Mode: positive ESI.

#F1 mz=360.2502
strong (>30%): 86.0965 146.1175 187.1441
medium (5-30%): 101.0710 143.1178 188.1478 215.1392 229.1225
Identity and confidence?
C17H34N3O5+; most likely C17H33N3O5 as [M+H]+. No structure assigned. Class: Polypeptides. RT = 2.8 min.
Fragment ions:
- m/z 215.1392 C10H19N2O3+ loss of C7H15NO2
- m/z 187.1441 C9H19N2O2+ loss of C8H15NO3
- m/z 146.1175 C7H16NO2+
- m/z 143.1178 C7H15N2O+
- m/z 101.0710 C4H9N2O+
- m/z 86.0965 C5H12N+

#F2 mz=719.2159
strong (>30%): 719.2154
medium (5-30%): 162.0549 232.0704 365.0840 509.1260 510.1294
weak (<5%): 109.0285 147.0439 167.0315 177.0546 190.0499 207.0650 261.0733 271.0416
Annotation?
C32H40NaO17+; most likely C32H40O17 as [M+Na]+. No structure assigned. RT = 2.8 min.
Fragment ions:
- m/z 719.2154 C32H40NaO17+ (precursor)
- m/z 365.0840 C15H18NaO9+
- m/z 271.0416 C9H12NaO8+
- m/z 261.0733 C12H14NaO5+
- m/z 232.0704 C11H13NaO4+•
- m/z 207.0650 C11H11O4+
- m/z 177.0546 C10H9O3+
- m/z 167.0315 C6H8NaO4+
- m/z 147.0439 C9H7O2+
- m/z 109.0285 C6H5O2+

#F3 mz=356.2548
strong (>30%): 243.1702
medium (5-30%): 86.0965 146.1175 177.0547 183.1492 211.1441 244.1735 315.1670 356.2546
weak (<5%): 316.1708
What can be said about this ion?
C18H34N3O4+; most likely C18H33N3O4 as [M+H]+. No structure assigned. RT = 2.8 min.
Fragment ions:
- m/z 356.2546 C18H34N3O4+ (precursor)
- m/z 243.1702 C12H23N2O3+ loss of C6H11NO
- m/z 211.1441 C11H19N2O2+ loss of C7H15NO2
- m/z 183.1492 C10H19N2O+ loss of C8H15NO3
- m/z 177.0547 C10H9O3+ loss of C8H25N3O
- m/z 146.1175 C7H16NO2+
- m/z 86.0965 C5H12N+

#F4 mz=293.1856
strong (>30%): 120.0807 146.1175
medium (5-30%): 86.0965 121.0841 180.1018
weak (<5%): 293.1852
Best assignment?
C16H25N2O3+; most likely C16H24N2O3 as [M+H]+. No structure assigned. RT = 2.8 min.
Structure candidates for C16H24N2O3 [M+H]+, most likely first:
- COC(=O)C(CC(C)C)NC(=O)C(N)Cc1ccccc1 (0.46)
- COC(=O)C(Cc1ccccc1)NC(=O)C(N)CC(C)C (0.07)
- CCC(C)C(NC(=O)C(N)Cc1ccccc1)C(=O)OC (in silico) (0.03)
- something else (0.44)
Fragment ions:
- m/z 293.1852 C16H25N2O3+ (precursor)
- m/z 180.1018 C10H14NO2+ loss of C6H11NO
- m/z 146.1175 C7H16NO2+ loss of C9H9NO
- m/z 120.0807 C8H10N+ loss of C8H15NO3
- m/z 86.0965 C5H12N+

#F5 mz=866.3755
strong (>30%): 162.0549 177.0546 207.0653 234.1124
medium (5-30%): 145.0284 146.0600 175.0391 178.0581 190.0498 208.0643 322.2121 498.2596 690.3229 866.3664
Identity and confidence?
Not annotated. RT = 2.9 min

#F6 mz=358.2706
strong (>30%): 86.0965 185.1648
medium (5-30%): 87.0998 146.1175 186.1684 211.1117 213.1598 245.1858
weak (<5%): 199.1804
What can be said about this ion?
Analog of H-Leu-Ile-OH (CCC(C)C(NC(=O)C(N)CC(C)C)C(=O)O); mass difference +113.0841, +C6H11NO. Formula C18H35N3O4, [M+H]+. The formula is firmer than the structure. RT = 3.0 min.
Fragment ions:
- m/z 245.1858 C12H25N2O3+ loss of C6H11NO
- m/z 199.1804 C11H23N2O+ loss of C7H13NO3
- m/z 185.1648 C10H21N2O+ loss of C8H15NO3
- m/z 146.1175 C7H16NO2+
- m/z 86.0965 C5H12N+

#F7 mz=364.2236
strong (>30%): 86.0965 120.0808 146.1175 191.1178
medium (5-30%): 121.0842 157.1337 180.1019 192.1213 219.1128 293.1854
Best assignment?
C19H30N3O4+; most likely C19H29N3O4 as [M+H]+. No structure assigned. RT = 3.0 min.
Structure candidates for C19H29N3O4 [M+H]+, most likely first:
- COC(=O)C(CC(C)C)NC(=O)C(Cc1ccccc1)NC(=O)C(C)N (in silico) (0.14)
- something else (0.86)
Fragment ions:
- m/z 293.1854 C16H25N2O3+ loss of C3H5NO
- m/z 219.1128 C12H15N2O2+ loss of C7H15NO2
- m/z 191.1178 C11H15N2O+ loss of C8H15NO3
- m/z 180.1019 C10H14NO2+ loss of C9H16N2O2
- m/z 157.1337 C8H17N2O+
- m/z 146.1175 C7H16NO2+
- m/z 120.0808 C8H10N+
- m/z 86.0965 C5H12N+

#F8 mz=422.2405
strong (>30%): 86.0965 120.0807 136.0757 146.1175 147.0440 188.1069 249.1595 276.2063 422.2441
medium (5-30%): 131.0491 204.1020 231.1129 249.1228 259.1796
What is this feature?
C25H32N3O3+; most likely C25H31N3O3 as [M+H]+. No structure assigned. RT = 3.0 min.
Fragment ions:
- m/z 422.2441 C25H32N3O3+ (precursor)
- m/z 276.2063 C16H26N3O+ loss of C9H6O2
- m/z 259.1796 C16H23N2O+ loss of C9H9NO2
- m/z 249.1595 C14H21N2O2+ loss of C11H11NO
- m/z 249.1228 C13H17N2O3+ loss of C12H15N
- m/z 231.1129 C13H15N2O2+ loss of C12H17NO
- m/z 204.1020 C12H14NO2+
- m/z 188.1069 C12H14NO+
- m/z 147.0440 C9H7O2+
- m/z 146.1175 C7H16NO2+
- m/z 136.0757 C8H10NO+
- m/z 131.0491 C9H7O+
- m/z 120.0807 C8H10N+
- m/z 86.0965 C5H12N+

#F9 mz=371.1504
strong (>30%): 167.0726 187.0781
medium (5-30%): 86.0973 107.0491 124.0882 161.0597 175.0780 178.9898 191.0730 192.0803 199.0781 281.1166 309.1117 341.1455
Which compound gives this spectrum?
No confident match or formula. RT = 3.0 min

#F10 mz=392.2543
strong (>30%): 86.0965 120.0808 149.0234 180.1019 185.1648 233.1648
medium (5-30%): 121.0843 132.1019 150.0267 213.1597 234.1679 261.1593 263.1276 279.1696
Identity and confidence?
C21H34N3O4+; most likely C21H33N3O4 as [M+H]+. No structure assigned. RT = 3.1 min.
Structure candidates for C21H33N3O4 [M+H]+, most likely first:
- COC(=O)C(Cc1ccccc1)NC(=O)C(NC(=O)C(N)CC(C)C)C(C)C (in silico) (0.11)
- something else (0.89)
Fragment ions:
- m/z 279.1696 C15H23N2O3+ loss of C6H11NO
- m/z 263.1276 C15H19O4+ loss of C6H15N3
- m/z 261.1593 C15H21N2O2+ loss of C6H13NO2
- m/z 233.1648 C14H21N2O+ loss of C7H13NO3
- m/z 213.1597 C11H21N2O2+ loss of C10H13NO2
- m/z 185.1648 C10H21N2O+
- m/z 180.1019 C10H14NO2+
- m/z 149.0234 C8H5O3+
- m/z 132.1019 C6H14NO2+
- m/z 120.0808 C8H10N+
- m/z 86.0965 C5H12N+

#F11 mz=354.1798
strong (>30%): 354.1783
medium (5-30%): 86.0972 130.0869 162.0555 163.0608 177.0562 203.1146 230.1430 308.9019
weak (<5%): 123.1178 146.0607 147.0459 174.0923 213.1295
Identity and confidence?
C18H25N3NaO3+; most likely C18H25N3O3 as [M+Na]+. No structure assigned. Another ion of the same compound would help confirm this. RT = 3.1 min.
Fragment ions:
- m/z 354.1783 C18H25N3NaO3+ (precursor)
- m/z 230.1430 C14H18N2O+•
- m/z 203.1146 C10H16N2NaO+ loss of C8H9NO2
- m/z 174.0923 C11H12NO+ loss of C7H13N2NaO2
- m/z 162.0555 C9H8NO2+ loss of C9H17N2NaO
- m/z 146.0607 C9H8NO+
- m/z 130.0869 C6H12NO2+
- m/z 123.1178 C9H15+
- m/z 86.0972 C5H12N+

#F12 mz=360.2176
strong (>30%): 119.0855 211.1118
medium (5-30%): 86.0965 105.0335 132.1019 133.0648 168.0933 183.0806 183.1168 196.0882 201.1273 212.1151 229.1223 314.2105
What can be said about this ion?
Best ion formula, uncertain: C21H30NO4+. RT = 3.1 min.
Fragment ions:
- m/z 314.2105 C20H28NO2+ loss of CH2O2
- m/z 229.1223 C15H17O2+ loss of C6H13NO2
- m/z 211.1118 C15H15O+ loss of C6H15NO3
- m/z 201.1273 C14H17O+ loss of C7H13NO3
- m/z 183.1168 C14H15+ loss of C7H15NO4
- m/z 183.0806 C13H11O+ loss of C8H19NO3
- m/z 133.0648 C9H9O+
- m/z 132.1019 C6H14NO2+
- m/z 119.0855 C9H11+
- m/z 105.0335 C7H5O+
- m/z 86.0965 C5H12N+

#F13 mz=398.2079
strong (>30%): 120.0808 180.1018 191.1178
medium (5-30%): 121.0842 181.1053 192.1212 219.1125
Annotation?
C22H28N3O4+; most likely C22H27N3O4 as [M+H]+. No structure assigned. RT = 3.1 min.
Structure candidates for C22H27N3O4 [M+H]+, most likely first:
- COC(=O)C(Cc1ccccc1)NC(=O)C(Cc1ccccc1)NC(=O)C(C)N (in silico) (0.16)
- COC(=O)C(Cc1ccccc1)NC(=O)C(C)NC(=O)C(N)Cc1ccccc1 (in silico) (0.05)
- something else (0.79)
Fragment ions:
- m/z 219.1125 C12H15N2O2+ loss of C10H13NO2
- m/z 191.1178 C11H15N2O+
- m/z 180.1018 C10H14NO2+
- m/z 120.0808 C8H10N+

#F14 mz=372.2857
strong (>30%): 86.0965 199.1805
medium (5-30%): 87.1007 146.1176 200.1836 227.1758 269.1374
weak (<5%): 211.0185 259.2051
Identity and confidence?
C19H38N3O4+; most likely C19H37N3O4 as [M+H]+. No structure assigned. RT = 3.1 min.
Fragment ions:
- m/z 259.2051 C18H27O+ loss of CH11N3O3
- m/z 227.1758 C12H23N2O2+ loss of C7H15NO2
- m/z 199.1805 C11H23N2O+ loss of C8H15NO3
- m/z 146.1176 C7H16NO2+
- m/z 86.0965 C5H12N+

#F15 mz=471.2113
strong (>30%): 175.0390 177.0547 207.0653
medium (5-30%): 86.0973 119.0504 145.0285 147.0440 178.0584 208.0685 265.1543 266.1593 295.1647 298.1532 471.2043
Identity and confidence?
C25H31N2O7+; most likely C25H30N2O7 as [M+H]+. No structure assigned. RT = 3.2 min.
Structure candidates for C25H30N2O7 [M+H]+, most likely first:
- COc1cc(C=CC(=O)NCCCCNC(=O)C=Cc2cc(OC)c(O)c(OC)c2)ccc1O (in silico) (0.16)
- COc1cc(C=CC(=O)N(CCCCN)C(=O)C=Cc2cc(OC)c(O)c(OC)c2)ccc1O (in silico) (0.03)
- something else (0.81)
Fragment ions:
- m/z 295.1647 C15H23N2O4+ loss of C10H8O3
- m/z 265.1543 C14H21N2O3+
- m/z 207.0653 C11H11O4+
- m/z 177.0547 C10H9O3+
- m/z 175.0390 C10H7O3+
- m/z 147.0440 C9H7O2+
- m/z 145.0285 C9H5O2+
- m/z 86.0973 C5H12N+

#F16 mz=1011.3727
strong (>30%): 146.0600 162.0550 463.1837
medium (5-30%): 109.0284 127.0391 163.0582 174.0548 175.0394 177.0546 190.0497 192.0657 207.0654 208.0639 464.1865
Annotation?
No confident match or formula. RT = 3.2 min

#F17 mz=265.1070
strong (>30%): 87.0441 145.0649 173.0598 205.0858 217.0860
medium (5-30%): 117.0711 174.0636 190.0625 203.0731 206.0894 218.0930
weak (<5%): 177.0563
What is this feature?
Composition C14H17O5+; not identified further. RT = 3.3 min.
Fragment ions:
- m/z 217.0860 C13H13O3+ loss of CH4O2
- m/z 205.0858 C12H13O3+ loss of C2H4O2
- m/z 190.0625 C11H10O3+•
- m/z 173.0598 C11H9O2+ loss of C3H8O3
- m/z 145.0649 C10H9O+ loss of C4H8O4
- m/z 87.0441 C4H7O2+ loss of C10H10O3

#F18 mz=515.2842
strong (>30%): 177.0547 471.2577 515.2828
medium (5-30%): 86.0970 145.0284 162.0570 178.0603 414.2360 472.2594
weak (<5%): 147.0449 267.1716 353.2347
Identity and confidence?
No annotation. RT = 3.3 min

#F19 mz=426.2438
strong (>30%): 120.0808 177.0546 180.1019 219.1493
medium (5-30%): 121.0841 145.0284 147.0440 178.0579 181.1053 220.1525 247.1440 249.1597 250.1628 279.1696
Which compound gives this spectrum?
No annotation. RT = 3.3 min

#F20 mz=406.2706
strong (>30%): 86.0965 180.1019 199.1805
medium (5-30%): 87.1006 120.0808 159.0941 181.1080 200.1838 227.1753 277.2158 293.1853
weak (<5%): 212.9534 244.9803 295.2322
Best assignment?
C22H36N3O4+; most likely C22H35N3O4 as [M+H]+. No structure assigned. RT = 3.3 min.
Structure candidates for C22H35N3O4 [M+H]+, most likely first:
- COC(=O)C(Cc1ccccc1)NC(=O)C(CC(C)C)NC(=O)C(N)CC(C)C (in silico) (0.19)
- something else (0.81)
Fragment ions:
- m/z 293.1853 C16H25N2O3+ loss of C6H11NO
- m/z 277.2158 C18H29O2+ loss of C4H7N3O2
- m/z 227.1753 C12H23N2O2+ loss of C10H13NO2
- m/z 199.1805 C11H23N2O+
- m/z 180.1019 C10H14NO2+
- m/z 120.0808 C8H10N+
- m/z 86.0965 C5H12N+

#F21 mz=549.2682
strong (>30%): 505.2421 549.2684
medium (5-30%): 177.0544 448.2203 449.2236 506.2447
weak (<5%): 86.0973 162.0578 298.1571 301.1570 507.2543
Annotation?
C28H38N4NaO6+; most likely C28H38N4O6 as [M+Na]+. No structure assigned. Another ion of the same compound would help confirm this. RT = 3.4 min.
Fragment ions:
- m/z 549.2684 C28H38N4NaO6+ (precursor)
- m/z 507.2543 C26H36N4NaO5+ loss of C2H2O
- m/z 177.0544 C10H9O3+
- m/z 86.0973 C5H12N+

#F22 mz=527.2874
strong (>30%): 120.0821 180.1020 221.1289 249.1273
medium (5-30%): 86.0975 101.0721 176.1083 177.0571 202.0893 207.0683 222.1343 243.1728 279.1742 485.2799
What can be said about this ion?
C28H39N4O6+; most likely C28H38N4O6 as [M+H]+. No structure assigned. RT = 3.4 min.
Structure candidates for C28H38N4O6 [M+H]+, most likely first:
- CC(C)CC(NC(=O)C(Cc1ccccc1)NC(=O)C(N)C(C)O)C(=O)NC(Cc1ccccc1)C(=O)O (in silico) (0.09)
- CCC(C)C(NC(=O)C(Cc1ccccc1)NC(=O)C(N)C(C)O)C(=O)NC(Cc1ccccc1)C(=O)O (in silico) (0.08)
- something else (0.83)
Fragment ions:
- m/z 279.1742 C20H23O+
- m/z 249.1273 C18H17O+
- m/z 221.1289 C12H17N2O2+
- m/z 180.1020 C10H14NO2+
- m/z 177.0571 C13H7N+•
- m/z 176.1083 C11H14NO+
- m/z 101.0721 C4H9N2O+
- m/z 86.0975 C5H12N+

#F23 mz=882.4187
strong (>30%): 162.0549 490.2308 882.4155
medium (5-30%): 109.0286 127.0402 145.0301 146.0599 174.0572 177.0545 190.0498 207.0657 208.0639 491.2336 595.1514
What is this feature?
Not annotated. RT = 3.4 min

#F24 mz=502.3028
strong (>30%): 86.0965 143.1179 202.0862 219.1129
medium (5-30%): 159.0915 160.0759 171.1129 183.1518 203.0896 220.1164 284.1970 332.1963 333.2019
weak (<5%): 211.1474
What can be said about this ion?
C26H40N5O5+; most likely C26H39N5O5 as [M+H]+. No structure assigned. RT = 3.5 min.
Fragment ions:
- m/z 332.1963 C18H26N3O3+ loss of C8H14N2O2
- m/z 284.1970 C14H26N3O3+
- m/z 219.1129 C12H15N2O2+
- m/z 211.1474 C16H19+
- m/z 202.0862 C12H12NO2+
- m/z 171.1129 C8H15N2O2+
- m/z 160.0759 C10H10NO+
- m/z 159.0915 C10H11N2+
- m/z 143.1179 C7H15N2O+
- m/z 86.0965 C5H12N+

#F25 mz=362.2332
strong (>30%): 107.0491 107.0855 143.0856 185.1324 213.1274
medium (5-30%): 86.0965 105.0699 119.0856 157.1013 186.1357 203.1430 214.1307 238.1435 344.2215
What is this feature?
Composition C21H32NO4+; not identified further. RT = 3.5 min.
Fragment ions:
- m/z 344.2215 C21H30NO3+ loss of H2O
- m/z 238.1435 C13H20NO3+ loss of C8H12O
- m/z 213.1274 C15H17O+ loss of C6H15NO3
- m/z 203.1430 C14H19O+ loss of C7H13NO3
- m/z 185.1324 C14H17+ loss of C7H15NO4
- m/z 157.1013 C12H13+
- m/z 143.0856 C11H11+
- m/z 119.0856 C9H11+
- m/z 107.0855 C8H11+
- m/z 107.0491 C7H7O+
- m/z 105.0699 C8H9+
- m/z 86.0965 C5H12N+

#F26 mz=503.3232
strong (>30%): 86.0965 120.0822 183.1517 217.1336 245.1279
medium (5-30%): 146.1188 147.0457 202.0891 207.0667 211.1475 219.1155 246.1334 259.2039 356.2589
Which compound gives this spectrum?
C27H43N4O5+; most likely C27H42N4O5 as [M+H]+. No structure assigned. Class: Polypeptides. RT = 3.5 min.
Fragment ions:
- m/z 356.2589 C23H34NO2+ loss of C4H9N3O3
- m/z 245.1279 C14H17N2O2+
- m/z 219.1155 C17H15+
- m/z 217.1336 C13H17N2O+
- m/z 211.1475 C16H19+
- m/z 86.0965 C5H12N+

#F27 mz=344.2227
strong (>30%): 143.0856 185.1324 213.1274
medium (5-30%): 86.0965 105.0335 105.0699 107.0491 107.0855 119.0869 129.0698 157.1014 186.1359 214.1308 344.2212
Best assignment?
Composition C21H30NO3+; not identified further. RT = 3.5 min.
Fragment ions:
- m/z 344.2212 C21H30NO3+ (precursor)
- m/z 213.1274 C15H17O+ loss of C6H13NO2
- m/z 185.1324 C14H17+ loss of C7H13NO3
- m/z 157.1014 C12H13+ loss of C9H17NO3
- m/z 143.0856 C11H11+
- m/z 129.0698 C10H9+
- m/z 107.0855 C8H11+
- m/z 107.0491 C7H7O+
- m/z 105.0699 C8H9+
- m/z 105.0335 C7H5O+
- m/z 86.0965 C5H12N+

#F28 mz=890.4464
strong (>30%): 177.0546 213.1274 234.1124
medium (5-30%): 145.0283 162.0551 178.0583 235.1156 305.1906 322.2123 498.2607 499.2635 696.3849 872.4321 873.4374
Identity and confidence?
No annotation. RT = 3.5 min

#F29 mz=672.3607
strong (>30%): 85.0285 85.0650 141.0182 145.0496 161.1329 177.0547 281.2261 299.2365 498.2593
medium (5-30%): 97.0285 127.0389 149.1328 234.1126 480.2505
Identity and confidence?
Composition C33H54NO13+; not identified further. RT = 3.6 min.
Fragment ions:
- m/z 299.2365 C21H31O+
- m/z 281.2261 C21H29+
- m/z 234.1126 C13H16NO3+
- m/z 177.0547 C10H9O3+
- m/z 161.1329 C12H17+
- m/z 149.1328 C11H17+
- m/z 145.0496 C6H9O4+
- m/z 141.0182 C6H5O4+
- m/z 127.0389 C6H7O3+
- m/z 97.0285 C5H5O2+
- m/z 85.0650 C5H9O+
- m/z 85.0285 C4H5O2+

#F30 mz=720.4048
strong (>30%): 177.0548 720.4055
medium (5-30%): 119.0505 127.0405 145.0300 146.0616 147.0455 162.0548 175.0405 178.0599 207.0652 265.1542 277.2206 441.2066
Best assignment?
Not annotated. RT = 3.6 min

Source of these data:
Source: Zea mays with Bacillus subtilis
Acquired on: Q-Exactive
Preparation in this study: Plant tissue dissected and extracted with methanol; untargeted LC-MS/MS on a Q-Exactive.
Sample: material: corn plant tissue; treatment: Bacillus subtilis inoculation; extract: methanol
Title: Corn-Bacillus Interaction V
